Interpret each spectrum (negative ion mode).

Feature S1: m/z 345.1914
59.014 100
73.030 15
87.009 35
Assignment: The ion is C17H29O7-. tR 497 s. Collision energy 30.
Fragment ions: 59.014 C2H3O2- | 73.030 C3H5O2- | 87.009 C3H3O3-

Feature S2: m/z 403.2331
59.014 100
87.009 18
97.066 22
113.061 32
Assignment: The ion is C20H35O8-. tR 498 s. Collision energy 30.
Fragment ions: 59.014 C2H3O2- | 87.009 C3H3O3- | 97.066 C6H9O- | 113.061 C6H9O2-

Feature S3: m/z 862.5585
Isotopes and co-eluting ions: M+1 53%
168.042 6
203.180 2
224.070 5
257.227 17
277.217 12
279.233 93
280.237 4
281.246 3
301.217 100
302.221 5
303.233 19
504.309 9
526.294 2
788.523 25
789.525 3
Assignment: PC 18:2_20:5, C46H78NO8P, [M+CH3COO]-; phosphatidylcholine by its class-specific fragments. Chain lengths come from the fragments; sn-positions and double-bond positions are open. tR 498 s. Collision energy 30.
Fragment ions: 224.070 C7H15NO5P- | 257.227 C19H29- | 277.217 C18H29O2- | 279.233 C18H31O2- | 301.217 C20H29O2- | 303.233 C20H31O2- | 504.309 C25H47NO7P- | 788.523 C45H75NO8P- loss of C3H6O2

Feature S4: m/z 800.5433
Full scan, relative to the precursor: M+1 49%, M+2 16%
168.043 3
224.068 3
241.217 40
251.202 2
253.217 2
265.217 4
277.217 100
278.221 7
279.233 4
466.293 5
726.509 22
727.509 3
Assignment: phosphatidylcholine; PC 15:0_18:3; C41H76NO8P; [M+CH3COO]-. Chain lengths come from the fragments; sn-positions and double-bond positions are open. tR 498 s. Collision energy 30.
Fragment ions: 241.217 C15H29O2- | 265.217 C17H29O2- | 277.217 C18H29O2- | 279.233 C18H31O2- | 466.293 C22H45NO7P- | 726.509 C40H73NO8P- loss of C3H6O2

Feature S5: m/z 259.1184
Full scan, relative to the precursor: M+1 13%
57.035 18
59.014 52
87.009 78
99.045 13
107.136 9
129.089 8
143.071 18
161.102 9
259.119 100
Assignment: The ion is C12H19O6-. tR 498 s. Collision energy 30.
Fragment ions: 57.035 C3H5O- | 59.014 C2H3O2- | 87.009 C3H3O3- | 99.045 C5H7O2- | 143.071 C7H11O3- | 259.119 C12H19O6- precursor

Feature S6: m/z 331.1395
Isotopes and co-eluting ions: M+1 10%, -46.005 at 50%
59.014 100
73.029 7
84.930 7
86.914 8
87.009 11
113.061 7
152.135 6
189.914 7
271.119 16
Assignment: The ion is C15H23O8-. tR 498 s. Collision energy 30.
Fragment ions: 59.014 C2H3O2- | 73.029 C3H5O2- | 87.009 C3H3O3- | 113.061 C6H9O2- | 271.119 C13H19O6- loss of C2H4O2

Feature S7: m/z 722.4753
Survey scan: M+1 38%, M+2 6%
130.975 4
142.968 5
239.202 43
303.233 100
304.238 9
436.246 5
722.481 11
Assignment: Ion formula probably C40H69NO8P-. tR 498 s. Collision energy 30.
Fragment ions: 239.202 C15H27O2- | 303.233 C20H31O2- | 436.246 C20H39NO7P- | 722.481 C40H69NO8P- precursor

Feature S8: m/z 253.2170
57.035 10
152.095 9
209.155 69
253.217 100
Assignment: The ion is C16H29O2-. May be an in-source fragment. tR 499 s. Collision energy 30.
Fragment ions: 57.035 C3H5O- | 209.155 C13H21O2- loss of C3H8 | 253.217 C16H29O2- precursor

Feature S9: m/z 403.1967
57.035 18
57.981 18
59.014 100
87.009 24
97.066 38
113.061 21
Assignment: The ion is C19H31O9-. tR 499 s. Collision energy 30.
Fragment ions: 57.035 C3H5O- | 59.014 C2H3O2- | 87.009 C3H3O3- | 97.066 C6H9O- | 113.061 C6H9O2-

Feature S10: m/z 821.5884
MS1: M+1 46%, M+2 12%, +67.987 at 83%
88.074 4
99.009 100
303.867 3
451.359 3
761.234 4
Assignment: Unknown. tR 499 s. Collision energy 30.

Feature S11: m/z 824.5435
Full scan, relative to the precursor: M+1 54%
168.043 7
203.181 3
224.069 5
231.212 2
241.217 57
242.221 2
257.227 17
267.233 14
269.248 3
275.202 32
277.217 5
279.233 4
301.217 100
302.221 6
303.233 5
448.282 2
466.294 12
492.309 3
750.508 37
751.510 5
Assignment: phosphatidylcholine; PC 15:0_20:5; C43H76NO8P; [M+CH3COO]-. tR 500 s. Collision energy 30.
Fragment ions: 168.043 C4H11NO4P- | 224.069 C7H15NO5P- | 241.217 C15H29O2- | 257.227 C19H29- | 267.233 C17H31O2- | 275.202 C18H27O2- | 277.217 C18H29O2- | 279.233 C18H31O2- | 301.217 C20H29O2- | 303.233 C20H31O2- | 466.294 C22H45NO7P- | 750.508 C42H73NO8P- loss of C3H6O2

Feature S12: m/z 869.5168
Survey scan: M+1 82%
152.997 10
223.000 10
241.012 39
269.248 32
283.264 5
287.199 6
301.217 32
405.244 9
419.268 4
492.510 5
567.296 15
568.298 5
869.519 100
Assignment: PI 17:0_20:5, C46H79O13P, [M-H]-; phosphatidylinositol by its class-specific fragments. tR 500 s. Collision energy 30.
Fragment ions: 152.997 C3H6O5P- | 223.000 C6H8O7P- | 241.012 C6H10O8P- | 269.248 C17H33O2- | 283.264 C18H35O2- | 301.217 C20H29O2- | 405.244 C27H33O3- | 869.519 C46H78O13P- precursor

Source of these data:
Source: Caenorhabditis elegans
MS platform: Thermo Orbitrap ID-X Tribrid
Medium: NGM plates with OP50, 51 mM NaCl
Method: negative mode lipidomics, C18
Time: day 1 adult
Genotype: wild type
Material: whole worms (day 1 adults)
This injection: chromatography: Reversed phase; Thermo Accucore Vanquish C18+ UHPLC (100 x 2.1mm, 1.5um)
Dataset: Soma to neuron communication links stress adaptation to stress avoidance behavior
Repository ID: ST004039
